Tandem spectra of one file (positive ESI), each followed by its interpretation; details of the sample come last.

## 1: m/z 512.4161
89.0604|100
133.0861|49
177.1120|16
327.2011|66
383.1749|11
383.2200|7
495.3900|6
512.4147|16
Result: Likely formula C26H54O8 ([M+NH4]+, ion C26H58NO8+). Likely class: Organooxygen compounds. It comes off at 7.1 min.
Structure candidates for C26H54O8 [M+NH4]+, most likely first: Dodecylheptaglycol, CCCCCCCCCCCCOCCOCCOCCOCCOCCOCCOCCO, p=0.30; CCCCCCCCCCC(C)OCCOCCOCCOCCOCCOCCOCCO (in silico), p=0.05; not listed, p=0.65
Peak formulas, by exact mass: 512.4147: C26H58NO8+ precursor; 495.3900: C26H55O8+ (loss of NH3); 177.1120: C8H17O4+; 133.0861: C6H13O3+; 89.0604: C4H9O2+

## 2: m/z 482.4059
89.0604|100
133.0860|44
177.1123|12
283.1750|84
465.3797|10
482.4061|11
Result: Likely formula C25H52O7 ([M+NH4]+, ion C25H56NO7+). It comes off at 7.2 min.
Structure candidates for C25H52O7 [M+NH4]+, most likely first: CCCCCCCCCCCCCOCCOCCOCCOCCOCCOCCO, p=0.28; CCCCCCCCCCCC(C)OCCOCCOCCOCCOCCOCCO (in silico), p=0.06; not listed, p=0.66
Peak formulas, by exact mass: 482.4061: C25H56NO7+ precursor; 465.3797: C25H53O7+ (loss of NH3); 283.1750: C12H27O7+

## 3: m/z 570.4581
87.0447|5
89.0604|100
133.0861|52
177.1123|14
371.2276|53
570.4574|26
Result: Likely formula C29H60O9 ([M+NH4]+, ion C29H64NO9+). Likely class: Organooxygen compounds. It comes off at 7.2 min.
Structure candidates for C29H60O9 [M+NH4]+, most likely first: CCCCCCCCCCCC(C)OCCOCCOCCOCCOCCOCCOCCOCCO, p=0.26; CCCCCCCCCCCCCOCCOCCOCCOCCOCCOCCOCCOCCO, p=0.14; CCCCCCCCCCC(CC)OCCOCCOCCOCCOCCOCCOCCOCCO (in silico), p=0.04; CCCCCCC(CCCCCC)OCCOCCOCCOCCOCCOCCOCCOCCO (in silico), p=0.03; not listed, p=0.53
Peak formulas, by exact mass: 570.4574: C29H64NO9+ precursor; 371.2276: C16H35O9+; 177.1123: C8H17O4+; 133.0861: C6H13O3+; 89.0604: C4H9O2+; 87.0447: C4H7O2+

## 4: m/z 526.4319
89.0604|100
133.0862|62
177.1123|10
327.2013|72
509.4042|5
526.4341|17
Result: Likely formula C27H56O8 ([M+NH4]+, ion C27H60NO8+). It comes off at 7.2 min.
Structure candidates for C27H56O8 [M+NH4]+, most likely first: CCCCCCCCCCCCCOCCOCCOCCOCCOCCOCCOCCO, p=0.19; CCCCCCCCCCCC(C)OCCOCCOCCOCCOCCOCCOCCO (in silico), p=0.10; not listed, p=0.71
Peak formulas, by exact mass: 526.4341: C27H60NO8+ precursor; 327.2013: C14H31O8+

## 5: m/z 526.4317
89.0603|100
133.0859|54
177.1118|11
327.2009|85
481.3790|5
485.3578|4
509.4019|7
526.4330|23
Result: Likely formula C27H56O8 ([M+NH4]+, ion C27H60NO8+). Likely class: Organooxygen compounds. It comes off at 7.2 min.
Structure candidates for C27H56O8 [M+NH4]+, most likely first: CCCCCCCCCCCCCOCCOCCOCCOCCOCCOCCOCCO, p=0.19; CCCCCCCCCCCC(C)OCCOCCOCCOCCOCCOCCOCCO (in silico), p=0.10; not listed, p=0.71

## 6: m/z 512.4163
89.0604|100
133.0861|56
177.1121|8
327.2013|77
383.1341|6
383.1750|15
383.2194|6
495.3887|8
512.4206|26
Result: Likely formula C26H54O8 ([M+NH4]+, ion C26H58NO8+). It comes off at 7.1 min.
Structure candidates for C26H54O8 [M+NH4]+, most likely first: Dodecylheptaglycol, CCCCCCCCCCCCOCCOCCOCCOCCOCCOCCOCCO, p=0.30; CCCCCCCCCCC(C)OCCOCCOCCOCCOCCOCCOCCO (in silico), p=0.05; not listed, p=0.65
Peak formulas, by exact mass: 512.4206: C26H58NO8+ precursor; 327.2013: C14H31O8+; 177.1121: C8H17O4+; 133.0861: C6H13O3+; 89.0604: C4H9O2+

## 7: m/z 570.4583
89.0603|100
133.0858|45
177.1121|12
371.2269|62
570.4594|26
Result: Likely formula C29H60O9 ([M+NH4]+, ion C29H64NO9+). Likely class: Organooxygen compounds. It comes off at 7.1 min.
Structure candidates for C29H60O9 [M+NH4]+, most likely first: CCCCCCCCCCCC(C)OCCOCCOCCOCCOCCOCCOCCOCCO, p=0.26; CCCCCCCCCCCCCOCCOCCOCCOCCOCCOCCOCCOCCO, p=0.14; CCCCCCCCCCC(CC)OCCOCCOCCOCCOCCOCCOCCOCCO (in silico), p=0.04; CCCCCCC(CCCCCC)OCCOCCOCCOCCOCCOCCOCCOCCO (in silico), p=0.03; not listed, p=0.53
Peak formulas, by exact mass: 570.4594: C29H64NO9+ precursor; 177.1121: C8H17O4+; 133.0858: C6H13O3+; 89.0603: C4H9O2+

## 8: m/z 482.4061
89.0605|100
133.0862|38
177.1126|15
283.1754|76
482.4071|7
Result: Likely formula C25H52O7 ([M+NH4]+, ion C25H56NO7+). Likely class: Organooxygen compounds. It comes off at 7.1 min.
Structure candidates for C25H52O7 [M+NH4]+, most likely first: CCCCCCCCCCCCCOCCOCCOCCOCCOCCOCCO, p=0.28; CCCCCCCCCCCC(C)OCCOCCOCCOCCOCCOCCO (in silico), p=0.06; not listed, p=0.66
Peak formulas, by exact mass: 482.4071: C25H56NO7+ precursor; 283.1754: C12H27O7+

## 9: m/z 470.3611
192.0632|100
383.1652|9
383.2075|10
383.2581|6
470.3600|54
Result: Unassigned. It comes off at 7.2 min.

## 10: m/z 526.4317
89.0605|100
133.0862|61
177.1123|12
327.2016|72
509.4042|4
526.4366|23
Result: Likely formula C27H56O8 ([M+NH4]+, ion C27H60NO8+). Likely class: Organooxygen compounds. It comes off at 7.1 min.
Structure candidates for C27H56O8 [M+NH4]+, most likely first: CCCCCCCCCCCCCOCCOCCOCCOCCOCCOCCOCCO, p=0.19; CCCCCCCCCCCC(C)OCCOCCOCCOCCOCCOCCOCCO (in silico), p=0.10; not listed, p=0.71
Peak formulas, by exact mass: 526.4366: C27H60NO8+ precursor; 327.2016: C14H31O8+

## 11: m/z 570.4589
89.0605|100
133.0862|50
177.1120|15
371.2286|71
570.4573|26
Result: Likely formula C29H60O9 ([M+NH4]+, ion C29H64NO9+). It comes off at 7.3 min.
Structure candidates for C29H60O9 [M+NH4]+, most likely first: CCCCCCCCCCCC(C)OCCOCCOCCOCCOCCOCCOCCOCCO, p=0.26; CCCCCCCCCCCCCOCCOCCOCCOCCOCCOCCOCCOCCO, p=0.14; CCCCCCCCCCC(CC)OCCOCCOCCOCCOCCOCCOCCOCCO (in silico), p=0.04; CCCCCCC(CCCCCC)OCCOCCOCCOCCOCCOCCOCCOCCO (in silico), p=0.03; not listed, p=0.53
Peak formulas, by exact mass: 570.4573: C29H64NO9+ precursor; 371.2286: C16H35O9+; 177.1120: C8H17O4+; 133.0862: C6H13O3+; 89.0605: C4H9O2+

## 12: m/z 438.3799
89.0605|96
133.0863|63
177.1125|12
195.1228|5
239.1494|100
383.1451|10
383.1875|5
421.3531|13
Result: Likely formula C23H48O6 ([M+NH4]+, ion C23H52NO6+). It comes off at 7.1 min.
Structure candidates for C23H48O6 [M+NH4]+, most likely first: 2-[2-[2-[2-(2-tridecoxyethoxy)ethoxy]ethoxy]ethoxy]ethanol, CCCCCCCCCCCCCOCCOCCOCCOCCOCCO, p=0.30; not listed, p=0.70
Peak formulas, by exact mass: 421.3531: C23H49O6+ (loss of NH3); 239.1494: C10H23O6+; 195.1228: C8H19O5+

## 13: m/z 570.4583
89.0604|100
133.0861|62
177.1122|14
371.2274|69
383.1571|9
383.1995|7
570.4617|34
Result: Likely formula C29H60O9 ([M+NH4]+, ion C29H64NO9+). It comes off at 7.1 min.
Structure candidates for C29H60O9 [M+NH4]+, most likely first: CCCCCCCCCCCC(C)OCCOCCOCCOCCOCCOCCOCCOCCO, p=0.26; CCCCCCCCCCCCCOCCOCCOCCOCCOCCOCCOCCOCCO, p=0.14; CCCCCCCCCCC(CC)OCCOCCOCCOCCOCCOCCOCCOCCO (in silico), p=0.04; CCCCCCC(CCCCCC)OCCOCCOCCOCCOCCOCCOCCOCCO (in silico), p=0.03; not listed, p=0.53
Peak formulas, by exact mass: 570.4617: C29H64NO9+ precursor; 371.2274: C16H35O9+; 177.1122: C8H17O4+; 133.0861: C6H13O3+; 89.0604: C4H9O2+

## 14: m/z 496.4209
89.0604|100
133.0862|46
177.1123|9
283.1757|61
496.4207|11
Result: Likely formula C26H54O7 ([M+NH4]+, ion C26H58NO7+). Likely class: Organooxygen compounds. It comes off at 7.2 min.
Structure candidates for C26H54O7 [M+NH4]+, most likely first: 3,6,9,12,15,18-Hexaoxadotriacontan-1-ol, CCCCCCCCCCCCCCOCCOCCOCCOCCOCCOCCO, p=0.30; CCCCCCCCCCCCC(C)OCCOCCOCCOCCOCCOCCO (in silico), p=0.07; not listed, p=0.63
Peak formulas, by exact mass: 496.4207: C26H58NO7+ precursor; 283.1757: C12H27O7+

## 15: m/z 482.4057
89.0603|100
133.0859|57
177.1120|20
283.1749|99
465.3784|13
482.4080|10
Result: Likely formula C25H52O7 ([M+NH4]+, ion C25H56NO7+). Likely class: Organooxygen compounds. It comes off at 7.2 min.
Structure candidates for C25H52O7 [M+NH4]+, most likely first: CCCCCCCCCCCCCOCCOCCOCCOCCOCCOCCO, p=0.28; CCCCCCCCCCCC(C)OCCOCCOCCOCCOCCOCCO (in silico), p=0.06; not listed, p=0.66
Peak formulas, by exact mass: 482.4080: C25H56NO7+ precursor; 465.3784: C25H53O7+ (loss of NH3)

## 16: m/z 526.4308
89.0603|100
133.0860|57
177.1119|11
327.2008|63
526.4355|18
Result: Likely formula C27H56O8 ([M+NH4]+, ion C27H60NO8+). Likely class: Organooxygen compounds. It comes off at 7.1 min.
Structure candidates for C27H56O8 [M+NH4]+, most likely first: CCCCCCCCCCCCCOCCOCCOCCOCCOCCOCCOCCO, p=0.19; CCCCCCCCCCCC(C)OCCOCCOCCOCCOCCOCCOCCO (in silico), p=0.10; not listed, p=0.71

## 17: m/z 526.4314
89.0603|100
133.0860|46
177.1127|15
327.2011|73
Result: Likely formula C27H56O8 ([M+NH4]+, ion C27H60NO8+). Likely class: Organooxygen compounds. It comes off at 7.0 min.
Structure candidates for C27H56O8 [M+NH4]+, most likely first: CCCCCCCCCCCCCOCCOCCOCCOCCOCCOCCOCCO, p=0.19; CCCCCCCCCCCC(C)OCCOCCOCCOCCOCCOCCOCCO (in silico), p=0.10; not listed, p=0.71

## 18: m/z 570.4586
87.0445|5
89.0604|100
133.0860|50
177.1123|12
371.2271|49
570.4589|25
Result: Likely formula C29H60O9 ([M+NH4]+, ion C29H64NO9+). Likely class: Organooxygen compounds. It comes off at 7.2 min.
Structure candidates for C29H60O9 [M+NH4]+, most likely first: CCCCCCCCCCCC(C)OCCOCCOCCOCCOCCOCCOCCOCCO, p=0.26; CCCCCCCCCCCCCOCCOCCOCCOCCOCCOCCOCCOCCO, p=0.14; CCCCCCCCCCC(CC)OCCOCCOCCOCCOCCOCCOCCOCCO (in silico), p=0.04; CCCCCCC(CCCCCC)OCCOCCOCCOCCOCCOCCOCCOCCO (in silico), p=0.03; not listed, p=0.53
Peak formulas, by exact mass: 570.4589: C29H64NO9+ precursor; 177.1123: C8H17O4+; 133.0860: C6H13O3+; 89.0604: C4H9O2+; 87.0445: C4H7O2+

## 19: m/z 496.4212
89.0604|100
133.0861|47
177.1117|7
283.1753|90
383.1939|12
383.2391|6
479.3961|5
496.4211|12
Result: Likely formula C26H54O7 ([M+NH4]+, ion C26H58NO7+). Likely class: Organooxygen compounds. It comes off at 7.1 min.
Structure candidates for C26H54O7 [M+NH4]+, most likely first: 3,6,9,12,15,18-Hexaoxadotriacontan-1-ol, CCCCCCCCCCCCCCOCCOCCOCCOCCOCCOCCO, p=0.30; CCCCCCCCCCCCC(C)OCCOCCOCCOCCOCCOCCO (in silico), p=0.07; not listed, p=0.63
Peak formulas, by exact mass: 496.4211: C26H58NO7+ precursor; 479.3961: C26H55O7+ (loss of NH3); 283.1753: C12H27O7+

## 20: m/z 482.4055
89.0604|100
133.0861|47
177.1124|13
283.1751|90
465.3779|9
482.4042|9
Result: Likely formula C25H52O7 ([M+NH4]+, ion C25H56NO7+). Likely class: Organooxygen compounds. It comes off at 7.1 min.
Structure candidates for C25H52O7 [M+NH4]+, most likely first: CCCCCCCCCCCCCOCCOCCOCCOCCOCCOCCO, p=0.28; CCCCCCCCCCCC(C)OCCOCCOCCOCCOCCOCCO (in silico), p=0.06; not listed, p=0.66
Peak formulas, by exact mass: 482.4042: C25H56NO7+ precursor; 283.1751: C12H27O7+

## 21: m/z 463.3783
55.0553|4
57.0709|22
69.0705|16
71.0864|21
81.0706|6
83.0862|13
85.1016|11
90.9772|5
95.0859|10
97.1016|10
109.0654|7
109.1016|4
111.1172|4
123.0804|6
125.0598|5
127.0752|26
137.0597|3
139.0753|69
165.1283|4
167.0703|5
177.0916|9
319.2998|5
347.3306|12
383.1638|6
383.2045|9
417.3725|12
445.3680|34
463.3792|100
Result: Ion formula C29H51O4+; adduct and structure open. It comes off at 7.2 min.
Peak formulas, by exact mass: 463.3792: C29H51O4+ precursor; 445.3680: C29H49O3+ (loss of H2O); 417.3725: C28H49O2+ (loss of CH2O2); 319.2998: C22H39O+; 177.0916: C11H13O2+; 167.0703: C9H11O3+; 165.1283: C11H17O+; 139.0753: C8H11O2+; 137.0597: C8H9O2+; 127.0752: C7H11O2+; 125.0598: C7H9O2+; 123.0804: C8H11O+; 111.1172: C8H15+; 109.1016: C8H13+; 109.0654: C7H9O+; 97.1016: C7H13+; 95.0859: C7H11+; 85.1016: C6H13+; 83.0862: C6H11+; 81.0706: C6H9+; 71.0864: C5H11+; 69.0705: C5H9+; 57.0709: C4H9+; 55.0553: C4H7+

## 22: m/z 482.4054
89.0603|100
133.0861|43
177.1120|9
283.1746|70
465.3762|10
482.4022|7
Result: Likely formula C25H52O7 ([M+NH4]+, ion C25H56NO7+). Likely class: Organooxygen compounds. It comes off at 7.2 min.
Structure candidates for C25H52O7 [M+NH4]+, most likely first: CCCCCCCCCCCCCOCCOCCOCCOCCOCCOCCO, p=0.28; CCCCCCCCCCCC(C)OCCOCCOCCOCCOCCOCCO (in silico), p=0.06; not listed, p=0.66

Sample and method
Species: Quassia africana
Acquired on: Q Exactive
This injection: method: Q Exactive, reverse phase C18, ESI positive; material: leaves; extract: ethyl acetate (100%)
Title: sdiv ecometabolomics toydataset
